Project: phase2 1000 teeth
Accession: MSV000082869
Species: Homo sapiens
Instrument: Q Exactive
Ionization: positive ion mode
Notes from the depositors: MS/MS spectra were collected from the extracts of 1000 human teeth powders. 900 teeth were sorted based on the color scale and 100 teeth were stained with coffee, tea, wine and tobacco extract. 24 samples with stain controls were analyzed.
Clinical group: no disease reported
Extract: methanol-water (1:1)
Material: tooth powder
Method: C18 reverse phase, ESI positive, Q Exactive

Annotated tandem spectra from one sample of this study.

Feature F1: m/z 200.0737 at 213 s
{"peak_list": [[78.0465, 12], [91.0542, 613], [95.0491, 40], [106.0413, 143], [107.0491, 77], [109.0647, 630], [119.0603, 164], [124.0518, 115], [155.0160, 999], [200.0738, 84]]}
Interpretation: Ion formula C9H14NO2S+; adduct and structure open. Class: Benzene and substituted derivatives.
Peak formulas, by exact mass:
91.0542 = C7H7+ (loss of C2H7NO2S)
106.0413 = C7H6O+•
107.0491 = C7H7O+ (loss of C2H7NOS)
109.0647 = C7H9O+ (loss of C2H5NOS)
124.0518 = C7H8O2+•
155.0160 = C7H7O2S+ (loss of C2H7N)
200.0738 = precursor

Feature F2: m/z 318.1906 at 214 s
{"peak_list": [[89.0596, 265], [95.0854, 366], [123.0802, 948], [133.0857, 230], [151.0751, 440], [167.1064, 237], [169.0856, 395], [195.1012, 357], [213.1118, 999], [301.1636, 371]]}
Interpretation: C15H28NO6+; most likely C15H24O6 as [M+NH4]+. No structure assigned.
Peak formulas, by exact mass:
89.0596 = C4H9O2+
95.0854 = C7H11+
123.0802 = C8H11O+ (loss of C7H17NO5)
133.0857 = C6H13O3+ (loss of C9H15NO3)
151.0751 = C9H11O2+ (loss of C6H17NO4)
167.1064 = C10H15O2+ (loss of C5H13NO4)
169.0856 = C9H13O3+ (loss of C6H15NO3)
213.1118 = C11H17O4+ (loss of C4H11NO2)
301.1636 = C15H25O6+ (loss of NH3)

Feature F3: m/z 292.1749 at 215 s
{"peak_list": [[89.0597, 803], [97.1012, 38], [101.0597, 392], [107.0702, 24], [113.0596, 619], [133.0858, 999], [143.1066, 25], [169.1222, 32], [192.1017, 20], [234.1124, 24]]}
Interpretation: Ion formula probably C13H26NO6+.
Peak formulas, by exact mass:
89.0597 = C4H9O2+
101.0597 = C5H9O2+ (loss of C8H17NO4)
113.0596 = C6H9O2+ (loss of C7H17NO4)
133.0858 = C6H13O3+ (loss of C7H13NO3)

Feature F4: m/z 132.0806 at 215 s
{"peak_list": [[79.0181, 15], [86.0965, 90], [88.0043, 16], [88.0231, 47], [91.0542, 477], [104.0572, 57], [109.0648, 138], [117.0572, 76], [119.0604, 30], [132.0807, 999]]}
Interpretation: Ion formula C9H10N+; adduct and structure open. Class: Benzene and substituted derivatives.
Peak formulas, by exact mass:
91.0542 = C7H7+ (loss of C2H3N)
117.0572 = C8H7N+•
132.0807 = precursor

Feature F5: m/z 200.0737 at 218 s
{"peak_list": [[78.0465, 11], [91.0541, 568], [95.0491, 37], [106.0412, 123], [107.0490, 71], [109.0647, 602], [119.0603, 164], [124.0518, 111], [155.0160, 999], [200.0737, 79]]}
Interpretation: Ion formula C9H14NO2S+; adduct and structure open. Class: Benzene and substituted derivatives.
Peak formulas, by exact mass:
91.0541 = C7H7+ (loss of C2H7NO2S)
106.0412 = C7H6O+•
107.0490 = C7H7O+ (loss of C2H7NOS)
109.0647 = C7H9O+ (loss of C2H5NOS)
124.0518 = C7H8O2+•
155.0160 = C7H7O2S+ (loss of C2H7N)
200.0737 = precursor

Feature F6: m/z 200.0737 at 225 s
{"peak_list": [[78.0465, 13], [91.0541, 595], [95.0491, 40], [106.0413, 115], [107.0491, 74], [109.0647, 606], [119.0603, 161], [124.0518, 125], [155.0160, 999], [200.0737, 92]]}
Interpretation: Ion formula C9H14NO2S+; adduct and structure open. Class: Benzene and substituted derivatives.
Peak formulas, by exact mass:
91.0541 = C7H7+ (loss of C2H7NO2S)
95.0491 = C6H7O+ (loss of C3H7NOS)
106.0413 = C7H6O+•
107.0491 = C7H7O+ (loss of C2H7NOS)
109.0647 = C7H9O+ (loss of C2H5NOS)
124.0518 = C7H8O2+•
155.0160 = C7H7O2S+ (loss of C2H7N)
200.0737 = precursor

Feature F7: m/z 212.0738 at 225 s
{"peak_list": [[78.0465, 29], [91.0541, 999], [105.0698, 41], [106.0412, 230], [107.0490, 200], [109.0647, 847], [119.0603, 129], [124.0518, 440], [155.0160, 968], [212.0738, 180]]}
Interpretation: Ion formula C10H14NO2S+; adduct and structure open. Class: Benzene and substituted derivatives.
Peak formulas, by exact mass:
91.0541 = C7H7+ (loss of C3H7NO2S)
105.0698 = C8H9+ (loss of C2H5NO2S)
106.0412 = C7H6O+•
107.0490 = C7H7O+ (loss of C3H7NOS)
109.0647 = C7H9O+ (loss of C3H5NOS)
124.0518 = C7H8O2+•
155.0160 = C7H7O2S+ (loss of C3H7N)
212.0738 = precursor

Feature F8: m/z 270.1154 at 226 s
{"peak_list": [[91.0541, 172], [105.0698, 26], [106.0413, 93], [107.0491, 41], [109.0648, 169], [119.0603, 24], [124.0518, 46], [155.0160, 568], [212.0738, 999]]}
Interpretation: C13H20NO3S+; most likely C13H19NO3S as [M+H]+. No structure assigned. Class: Benzene and substituted derivatives.
Peak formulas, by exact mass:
91.0541 = C7H7+ (loss of C6H13NO3S)
107.0491 = C7H7O+ (loss of C6H13NO2S)
109.0648 = C7H9O+ (loss of C6H11NO2S)
155.0160 = C7H7O2S+ (loss of C6H13NO)
212.0738 = C10H14NO2S+ (loss of C3H6O)

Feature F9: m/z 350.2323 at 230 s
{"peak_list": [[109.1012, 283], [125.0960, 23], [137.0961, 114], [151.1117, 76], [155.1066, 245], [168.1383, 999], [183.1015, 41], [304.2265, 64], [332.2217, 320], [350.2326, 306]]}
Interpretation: Ion formula C20H32NO4+; adduct and structure open.
Peak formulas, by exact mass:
109.1012 = C8H13+
137.0961 = C9H13O+
151.1117 = C10H15O+ (loss of C10H17NO3)
155.1066 = C9H15O2+ (loss of C11H17NO2)
168.1383 = C10H18NO+ (loss of C10H14O3)
183.1015 = C10H15O3+ (loss of C10H17NO)
304.2265 = C19H30NO2+ (loss of CH2O2)
332.2217 = C20H30NO3+ (loss of H2O)
350.2326 = precursor

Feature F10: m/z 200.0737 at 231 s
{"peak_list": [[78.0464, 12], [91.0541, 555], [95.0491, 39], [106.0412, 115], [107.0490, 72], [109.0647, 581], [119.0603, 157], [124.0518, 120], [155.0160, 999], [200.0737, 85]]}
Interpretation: Ion formula C9H14NO2S+; adduct and structure open. Class: Benzene and substituted derivatives.
Peak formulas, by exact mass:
91.0541 = C7H7+ (loss of C2H7NO2S)
106.0412 = C7H6O+•
107.0490 = C7H7O+ (loss of C2H7NOS)
109.0647 = C7H9O+ (loss of C2H5NOS)
124.0518 = C7H8O2+•
155.0160 = C7H7O2S+ (loss of C2H7N)
200.0737 = precursor

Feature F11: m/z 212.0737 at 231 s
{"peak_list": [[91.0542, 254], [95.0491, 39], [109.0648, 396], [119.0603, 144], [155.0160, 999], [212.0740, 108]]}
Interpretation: Ion formula C10H14NO2S+; adduct and structure open. Class: Benzene and substituted derivatives.
Peak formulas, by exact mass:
91.0542 = C7H7+ (loss of C3H7NO2S)
109.0648 = C7H9O+ (loss of C3H5NOS)
155.0160 = C7H7O2S+ (loss of C3H7N)
212.0740 = precursor

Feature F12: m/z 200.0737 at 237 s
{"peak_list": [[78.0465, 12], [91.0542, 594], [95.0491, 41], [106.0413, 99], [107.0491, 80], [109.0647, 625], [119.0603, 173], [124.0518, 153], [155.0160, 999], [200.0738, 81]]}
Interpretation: Ion formula C9H14NO2S+; adduct and structure open. Class: Benzene and substituted derivatives.
Peak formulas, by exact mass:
91.0542 = C7H7+ (loss of C2H7NO2S)
95.0491 = C6H7O+ (loss of C3H7NOS)
107.0491 = C7H7O+ (loss of C2H7NOS)
109.0647 = C7H9O+ (loss of C2H5NOS)
124.0518 = C7H8O2+•
155.0160 = C7H7O2S+ (loss of C2H7N)
200.0738 = precursor

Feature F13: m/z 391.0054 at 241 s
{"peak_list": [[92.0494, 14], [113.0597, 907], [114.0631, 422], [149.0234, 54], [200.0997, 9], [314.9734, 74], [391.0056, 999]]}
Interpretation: Not annotated.

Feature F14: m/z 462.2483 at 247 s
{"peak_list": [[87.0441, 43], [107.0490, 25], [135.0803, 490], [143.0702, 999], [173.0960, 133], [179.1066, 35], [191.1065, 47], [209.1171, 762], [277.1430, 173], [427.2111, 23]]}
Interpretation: Ion formula C25H36NO7+; adduct and structure open. Class: Benzene and substituted derivatives.
Peak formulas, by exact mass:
87.0441 = C4H7O2+
135.0803 = C9H11O+
143.0702 = C7H11O3+
173.0960 = C12H13O+
191.1065 = C12H15O2+
209.1171 = C12H17O3+
277.1430 = C16H21O4+ (loss of C9H15NO3)

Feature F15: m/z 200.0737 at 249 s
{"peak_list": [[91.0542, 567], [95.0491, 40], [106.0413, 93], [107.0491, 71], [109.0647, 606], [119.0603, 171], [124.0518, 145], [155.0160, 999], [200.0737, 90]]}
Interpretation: Ion formula C9H14NO2S+; adduct and structure open. Class: Benzene and substituted derivatives.
Peak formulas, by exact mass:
91.0542 = C7H7+ (loss of C2H7NO2S)
95.0491 = C6H7O+ (loss of C3H7NOS)
107.0491 = C7H7O+ (loss of C2H7NOS)
109.0647 = C7H9O+ (loss of C2H5NOS)
124.0518 = C7H8O2+•
155.0160 = C7H7O2S+ (loss of C2H7N)
200.0737 = precursor

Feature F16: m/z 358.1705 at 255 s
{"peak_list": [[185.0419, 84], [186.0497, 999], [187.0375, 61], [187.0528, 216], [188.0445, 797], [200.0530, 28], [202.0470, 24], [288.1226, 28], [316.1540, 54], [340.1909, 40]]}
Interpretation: Unassigned.

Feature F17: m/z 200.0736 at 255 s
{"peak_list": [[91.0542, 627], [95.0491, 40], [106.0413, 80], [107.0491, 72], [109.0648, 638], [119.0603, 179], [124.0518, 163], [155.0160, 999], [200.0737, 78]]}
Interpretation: Ion formula C9H14NO2S+; adduct and structure open. Class: Benzene and substituted derivatives.
Peak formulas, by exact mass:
91.0542 = C7H7+ (loss of C2H7NO2S)
107.0491 = C7H7O+ (loss of C2H7NOS)
109.0648 = C7H9O+ (loss of C2H5NOS)
124.0518 = C7H8O2+•
155.0160 = C7H7O2S+ (loss of C2H7N)
200.0737 = precursor

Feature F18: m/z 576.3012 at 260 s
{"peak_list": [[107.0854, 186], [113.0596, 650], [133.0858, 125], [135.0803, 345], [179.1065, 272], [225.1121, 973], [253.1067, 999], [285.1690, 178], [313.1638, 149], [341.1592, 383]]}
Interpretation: C27H46NO12+; most likely C27H42O12 as [M+NH4]+. No structure assigned. Class: Carboxylic acids and derivatives.
Peak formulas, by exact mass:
107.0854 = C8H11+
113.0596 = C6H9O2+
133.0858 = C6H13O3+
135.0803 = C9H11O+
179.1065 = C11H15O2+
225.1121 = C12H17O4+
253.1067 = C13H17O5+
285.1690 = C15H25O5+
313.1638 = C16H25O6+
341.1592 = C17H25O7+

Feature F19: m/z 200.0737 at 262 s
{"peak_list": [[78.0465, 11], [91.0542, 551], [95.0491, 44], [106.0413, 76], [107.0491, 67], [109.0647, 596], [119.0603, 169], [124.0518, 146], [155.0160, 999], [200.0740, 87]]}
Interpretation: Ion formula C9H14NO2S+; adduct and structure open. Class: Benzene and substituted derivatives.
Peak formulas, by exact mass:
91.0542 = C7H7+ (loss of C2H7NO2S)
95.0491 = C6H7O+ (loss of C3H7NOS)
107.0491 = C7H7O+ (loss of C2H7NOS)
109.0647 = C7H9O+ (loss of C2H5NOS)
124.0518 = C7H8O2+•
155.0160 = C7H7O2S+ (loss of C2H7N)
200.0740 = precursor

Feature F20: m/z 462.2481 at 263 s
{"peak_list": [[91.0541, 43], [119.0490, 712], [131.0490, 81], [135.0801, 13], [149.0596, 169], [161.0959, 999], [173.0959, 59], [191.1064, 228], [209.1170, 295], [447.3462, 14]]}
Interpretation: Ion formula C25H36NO7+; adduct and structure open.
Peak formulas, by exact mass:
91.0541 = C7H7+
119.0490 = C8H7O+
131.0490 = C9H7O+
149.0596 = C9H9O2+
161.0959 = C11H13O+
173.0959 = C12H13O+
191.1064 = C12H15O2+
209.1170 = C12H17O3+

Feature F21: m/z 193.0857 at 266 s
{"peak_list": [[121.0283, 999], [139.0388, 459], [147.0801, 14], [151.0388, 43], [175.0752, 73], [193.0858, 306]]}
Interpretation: Ion formula C11H13O3+; adduct and structure open.
Peak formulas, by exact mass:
121.0283 = C7H5O2+ (loss of C4H8O)
139.0388 = C7H7O3+ (loss of C4H6)
151.0388 = C8H7O3+ (loss of C3H6)
175.0752 = C11H11O2+ (loss of H2O)
193.0858 = precursor

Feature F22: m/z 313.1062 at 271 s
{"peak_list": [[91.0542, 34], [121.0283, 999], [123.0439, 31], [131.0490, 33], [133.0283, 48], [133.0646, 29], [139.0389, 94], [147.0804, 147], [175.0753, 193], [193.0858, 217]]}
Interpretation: Level 3: related to the [M+H]+ ion of 7,8,2'-Trihydroxyflavone, O=c1cc(-c2ccccc2O)oc2c(O)c(O)ccc12, with +C3H6 (+42.0470 Da). Ion C18H17O5+, neutral C18H16O5. Treat the relationship as a lead only.
Peak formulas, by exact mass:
91.0542 = C7H7+
121.0283 = C7H5O2+ (loss of C11H12O3)
123.0439 = C7H7O2+ (loss of C11H10O3)
133.0283 = C8H5O2+ (loss of C10H12O3)
147.0804 = C10H11O+ (loss of C8H6O4)
175.0753 = C11H11O2+ (loss of C7H6O3)
193.0858 = C11H13O3+ (loss of C7H4O2)

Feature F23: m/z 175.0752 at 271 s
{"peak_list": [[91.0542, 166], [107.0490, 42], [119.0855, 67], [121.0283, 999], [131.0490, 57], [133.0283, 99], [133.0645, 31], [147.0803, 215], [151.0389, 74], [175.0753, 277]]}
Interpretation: Ion formula C11H11O2+; adduct and structure open.
Peak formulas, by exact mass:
91.0542 = C7H7+ (loss of C4H4O2)
107.0490 = C7H7O+ (loss of C4H4O)
119.0855 = C9H11+ (loss of C2O2)
121.0283 = C7H5O2+ (loss of C4H6)
131.0490 = C9H7O+ (loss of C2H4O)
133.0283 = C8H5O2+ (loss of C3H6)
147.0803 = C10H11O+ (loss of CO)
175.0753 = precursor

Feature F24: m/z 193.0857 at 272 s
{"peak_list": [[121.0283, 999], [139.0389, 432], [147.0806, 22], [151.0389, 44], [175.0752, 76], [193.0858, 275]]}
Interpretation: Ion formula C11H13O3+; adduct and structure open.
Peak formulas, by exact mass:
121.0283 = C7H5O2+ (loss of C4H8O)
139.0389 = C7H7O3+ (loss of C4H6)
151.0389 = C8H7O3+ (loss of C3H6)
175.0752 = C11H11O2+ (loss of H2O)
193.0858 = precursor

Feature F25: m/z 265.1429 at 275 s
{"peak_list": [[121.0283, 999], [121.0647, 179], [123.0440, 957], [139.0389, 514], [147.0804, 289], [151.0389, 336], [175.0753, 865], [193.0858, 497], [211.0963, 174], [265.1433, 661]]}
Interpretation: Ion formula C15H21O4+; adduct and structure open. Class: Benzene and substituted derivatives.
Peak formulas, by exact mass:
121.0283 = C7H5O2+ (loss of C8H16O2)
121.0647 = C8H9O+ (loss of C7H12O3)
123.0440 = C7H7O2+ (loss of C8H14O2)
139.0389 = C7H7O3+ (loss of C8H14O)
147.0804 = C10H11O+ (loss of C5H10O3)
151.0389 = C8H7O3+ (loss of C7H14O)
175.0753 = C11H11O2+ (loss of C4H10O2)
193.0858 = C11H13O3+ (loss of C4H8O)
211.0963 = C11H15O4+ (loss of C4H6)
265.1433 = precursor

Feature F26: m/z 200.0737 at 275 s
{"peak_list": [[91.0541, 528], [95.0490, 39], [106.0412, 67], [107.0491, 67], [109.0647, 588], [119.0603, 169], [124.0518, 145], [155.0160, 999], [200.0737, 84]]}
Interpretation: Ion formula C9H14NO2S+; adduct and structure open. Class: Benzene and substituted derivatives.
Peak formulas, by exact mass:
91.0541 = C7H7+ (loss of C2H7NO2S)
107.0491 = C7H7O+ (loss of C2H7NOS)
109.0647 = C7H9O+ (loss of C2H5NOS)
124.0518 = C7H8O2+•
155.0160 = C7H7O2S+ (loss of C2H7N)
200.0737 = precursor

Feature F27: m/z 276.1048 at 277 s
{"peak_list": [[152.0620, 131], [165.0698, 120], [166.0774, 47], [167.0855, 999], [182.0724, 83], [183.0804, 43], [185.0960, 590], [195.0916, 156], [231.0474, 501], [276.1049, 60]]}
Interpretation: Ion formula C15H18NO2S+; adduct and structure open. Class: Benzene and substituted derivatives.
Peak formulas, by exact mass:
152.0620 = C12H8+•
165.0698 = C13H9+ (loss of C2H9NO2S)
167.0855 = C13H11+ (loss of C2H7NO2S)
183.0804 = C13H11O+ (loss of C2H7NOS)
185.0960 = C13H13O+ (loss of C2H5NOS)
231.0474 = C13H11O2S+ (loss of C2H7N)
276.1049 = precursor

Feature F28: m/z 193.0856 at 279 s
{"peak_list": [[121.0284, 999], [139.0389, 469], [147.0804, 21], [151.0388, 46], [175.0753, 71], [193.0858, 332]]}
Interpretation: Ion formula C11H13O3+; adduct and structure open.
Peak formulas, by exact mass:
121.0284 = C7H5O2+ (loss of C4H8O)
139.0389 = C7H7O3+ (loss of C4H6)
151.0388 = C8H7O3+ (loss of C3H6)
175.0753 = C11H11O2+ (loss of H2O)
193.0858 = precursor

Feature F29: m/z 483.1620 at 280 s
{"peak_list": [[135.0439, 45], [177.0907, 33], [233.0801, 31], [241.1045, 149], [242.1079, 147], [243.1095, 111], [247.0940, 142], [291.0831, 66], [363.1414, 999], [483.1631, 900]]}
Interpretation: Unassigned.

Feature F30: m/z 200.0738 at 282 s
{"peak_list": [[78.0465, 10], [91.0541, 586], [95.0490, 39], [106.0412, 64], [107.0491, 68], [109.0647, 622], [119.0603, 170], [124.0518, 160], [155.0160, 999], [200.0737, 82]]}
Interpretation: Ion formula C9H14NO2S+; adduct and structure open. Class: Benzene and substituted derivatives.
Peak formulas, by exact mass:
91.0541 = C7H7+ (loss of C2H7NO2S)
107.0491 = C7H7O+ (loss of C2H7NOS)
109.0647 = C7H9O+ (loss of C2H5NOS)
124.0518 = C7H8O2+•
155.0160 = C7H7O2S+ (loss of C2H7N)
200.0737 = precursor

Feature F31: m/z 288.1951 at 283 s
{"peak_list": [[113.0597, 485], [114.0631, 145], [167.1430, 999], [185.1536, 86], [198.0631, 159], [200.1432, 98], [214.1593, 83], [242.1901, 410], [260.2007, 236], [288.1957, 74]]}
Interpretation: Ion formula C18H26NO2+; adduct and structure open.
Peak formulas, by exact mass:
113.0597 = C6H9O2+ (loss of C12H17N)
167.1430 = C11H19O+ (loss of C7H7NO)
185.1536 = C11H21O2+ (loss of C7H5N)
200.1432 = C14H18N+ (loss of C4H8O2)
214.1593 = C15H20N+ (loss of C3H6O2)
242.1901 = C17H24N+ (loss of CH2O2)
260.2007 = C17H26NO+ (loss of CO)
288.1957 = precursor

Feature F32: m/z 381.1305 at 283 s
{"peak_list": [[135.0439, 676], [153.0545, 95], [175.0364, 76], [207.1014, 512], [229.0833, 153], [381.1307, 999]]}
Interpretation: C20H22NaO6+; most likely C20H22O6 as [M+Na]+. No structure assigned.
Peak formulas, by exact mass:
135.0439 = C8H7O2+
153.0545 = C8H9O3+
175.0364 = C8H8NaO3+
207.1014 = C12H15O3+ (loss of C8H7NaO3)
229.0833 = C12H14NaO3+ (loss of C8H8O3)
381.1307 = precursor

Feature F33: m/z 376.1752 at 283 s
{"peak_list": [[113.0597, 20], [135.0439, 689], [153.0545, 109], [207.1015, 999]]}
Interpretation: Ion formula C20H26NO6+; adduct and structure open.
Peak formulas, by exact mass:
135.0439 = C8H7O2+
153.0545 = C8H9O3+
207.1015 = C12H15O3+ (loss of C8H11NO3)

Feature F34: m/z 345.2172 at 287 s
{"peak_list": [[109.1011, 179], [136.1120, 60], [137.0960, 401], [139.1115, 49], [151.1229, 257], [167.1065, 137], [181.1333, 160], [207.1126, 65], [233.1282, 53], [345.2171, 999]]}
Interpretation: Ion formula C20H29N2O3+; adduct and structure open.
Peak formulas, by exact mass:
109.1011 = C8H13+
136.1120 = C9H14N+
137.0960 = C9H13O+
139.1115 = C9H15O+
151.1229 = C9H15N2+ (loss of C11H14O3)
167.1065 = C10H15O2+ (loss of C10H14N2O)
181.1333 = C10H17N2O+ (loss of C10H12O2)
207.1126 = C11H15N2O2+ (loss of C9H14O)
233.1282 = C13H17N2O2+ (loss of C7H12O)
345.2171 = precursor

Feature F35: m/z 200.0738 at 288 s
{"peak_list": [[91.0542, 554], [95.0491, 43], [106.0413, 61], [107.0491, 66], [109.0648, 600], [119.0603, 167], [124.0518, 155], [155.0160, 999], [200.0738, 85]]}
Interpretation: Ion formula C9H14NO2S+; adduct and structure open. Class: Benzene and substituted derivatives.
Peak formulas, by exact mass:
91.0542 = C7H7+ (loss of C2H7NO2S)
95.0491 = C6H7O+ (loss of C3H7NOS)
107.0491 = C7H7O+ (loss of C2H7NOS)
109.0648 = C7H9O+ (loss of C2H5NOS)
124.0518 = C7H8O2+•
155.0160 = C7H7O2S+ (loss of C2H7N)
200.0738 = precursor

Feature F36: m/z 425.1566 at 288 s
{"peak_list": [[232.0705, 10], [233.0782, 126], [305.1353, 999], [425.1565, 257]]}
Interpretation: Ion formula C22H26NaO7+; adduct and structure open.
Peak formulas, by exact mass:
233.0782 = C11H14NaO4+ (loss of C11H12O3)
305.1353 = C15H22NaO5+ (loss of C7H4O2)
425.1565 = precursor

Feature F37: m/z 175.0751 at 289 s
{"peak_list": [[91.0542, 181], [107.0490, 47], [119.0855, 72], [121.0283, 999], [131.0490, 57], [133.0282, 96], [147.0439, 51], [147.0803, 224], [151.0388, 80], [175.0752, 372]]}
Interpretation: Ion formula C11H11O2+; adduct and structure open.
Peak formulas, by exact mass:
91.0542 = C7H7+ (loss of C4H4O2)
107.0490 = C7H7O+ (loss of C4H4O)
119.0855 = C9H11+ (loss of C2O2)
121.0283 = C7H5O2+ (loss of C4H6)
131.0490 = C9H7O+ (loss of C2H4O)
133.0282 = C8H5O2+ (loss of C3H6)
147.0439 = C9H7O2+ (loss of C2H4)
147.0803 = C10H11O+ (loss of CO)
175.0752 = precursor

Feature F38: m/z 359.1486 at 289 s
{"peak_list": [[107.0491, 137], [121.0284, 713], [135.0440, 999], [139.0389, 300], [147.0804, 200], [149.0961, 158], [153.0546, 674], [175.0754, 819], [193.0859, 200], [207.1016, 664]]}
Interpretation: C20H23O6+; most likely C20H22O6 as [M+H]+. No structure assigned.
Peak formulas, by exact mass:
107.0491 = C7H7O+
121.0284 = C7H5O2+
135.0440 = C8H7O2+
139.0389 = C7H7O3+
147.0804 = C10H11O+
149.0961 = C10H13O+
153.0546 = C8H9O3+
175.0754 = C11H11O2+ (loss of C9H12O4)
193.0859 = C11H13O3+ (loss of C9H10O3)
207.1016 = C12H15O3+ (loss of C8H8O3)
